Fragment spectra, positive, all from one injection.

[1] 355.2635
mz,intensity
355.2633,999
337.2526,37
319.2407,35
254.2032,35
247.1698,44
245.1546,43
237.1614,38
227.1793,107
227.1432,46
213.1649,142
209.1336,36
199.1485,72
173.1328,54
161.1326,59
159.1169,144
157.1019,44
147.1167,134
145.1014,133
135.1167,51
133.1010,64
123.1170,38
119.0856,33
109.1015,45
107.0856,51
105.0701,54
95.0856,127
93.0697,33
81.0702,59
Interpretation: Ion formula C24H35O2+; adduct and structure open. (p = 1.00). RT 4.9 min.
Peak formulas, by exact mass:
  355.2633 C24H35O2+ precursor
  337.2526 C24H33O+ (loss of H2O)
  254.2032 C19H26+•
  247.1698 C16H23O2+
  245.1546 C16H21O2+
  227.1793 C17H23+
  227.1432 C16H19O+
  213.1649 C16H21+
  209.1336 C16H17+
  199.1485 C15H19+
  173.1328 C13H17+
  161.1326 C12H17+
  159.1169 C12H15+
  157.1019 C12H13+
  147.1167 C11H15+
  145.1014 C11H13+
  135.1167 C10H15+
  133.1010 C10H13+
  123.1170 C9H15+
  119.0856 C9H11+
  109.1015 C8H13+
  107.0856 C8H11+
  105.0701 C8H9+
  95.0856 C7H11+
  93.0697 C7H9+
  81.0702 C6H9+

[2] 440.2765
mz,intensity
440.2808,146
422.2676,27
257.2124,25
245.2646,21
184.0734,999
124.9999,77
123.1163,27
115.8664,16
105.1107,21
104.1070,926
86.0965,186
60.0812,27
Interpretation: [M+H]+ of LPC 12:0, C20H42NO7P (rule-based lipid annotation). RT 5.0 min.
Peak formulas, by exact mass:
  440.2808 C20H43NO7P+ precursor
  184.0734 C5H15NO4P+
  124.9999 C2H6O4P+
  104.1070 C5H14NO+
  86.0965 C5H12N+

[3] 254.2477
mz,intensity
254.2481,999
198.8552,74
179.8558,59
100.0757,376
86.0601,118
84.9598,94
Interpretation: Ion formula C16H32NO+; adduct and structure open. (p = 0.99). RT 5.1 min.
Peak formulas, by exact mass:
  254.2481 C16H32NO+ precursor
  100.0757 C5H10NO+
  86.0601 C4H8NO+

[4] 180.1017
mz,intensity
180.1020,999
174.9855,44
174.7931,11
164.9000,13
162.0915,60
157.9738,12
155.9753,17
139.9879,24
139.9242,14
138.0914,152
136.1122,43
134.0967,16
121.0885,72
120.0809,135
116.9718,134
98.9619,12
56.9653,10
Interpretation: Ion formula C10H14NO2+; adduct and structure open. (p = 0.94). RT 5.1 min.
Peak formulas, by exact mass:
  180.1020 C10H14NO2+ precursor
  162.0915 C10H12NO+ (loss of H2O)
  138.0914 C8H12NO+ (loss of C2H2O)
  136.1122 C9H14N+ (loss of CO2)
  134.0967 C9H12N+ (loss of CH2O2)
  121.0885 C8H11N+•
  120.0809 C8H10N+ (loss of C2H4O2)

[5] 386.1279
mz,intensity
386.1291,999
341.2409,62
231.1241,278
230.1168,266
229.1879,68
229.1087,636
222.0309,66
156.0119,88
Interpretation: C18H20N5O3S+; most likely C18H19N5O3S as [M+H]+. No structure assigned. (p = 0.97). RT 5.2 min.
Chance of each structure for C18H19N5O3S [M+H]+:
  Nc1ccc(S(=O)(=O)Nc2nc3ccccc3nc2N2CCOCC2)cc1: 11%
  something else: 89%
Peak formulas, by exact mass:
  386.1291 C18H20N5O3S+ precursor
  231.1241 C12H15N4O+
  229.1087 C12H13N4O+
  156.0119 C6H6NO2S+

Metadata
Species: Mus musculus
MS platform: Q Exactive
Sample metadata: extract: methanol-water (1:1); method: reverse phase C18, positive ESI, Q Exactive; material: colon
Title: ABX 3D Mouse Plates 1-16
Tags: 3DMouse
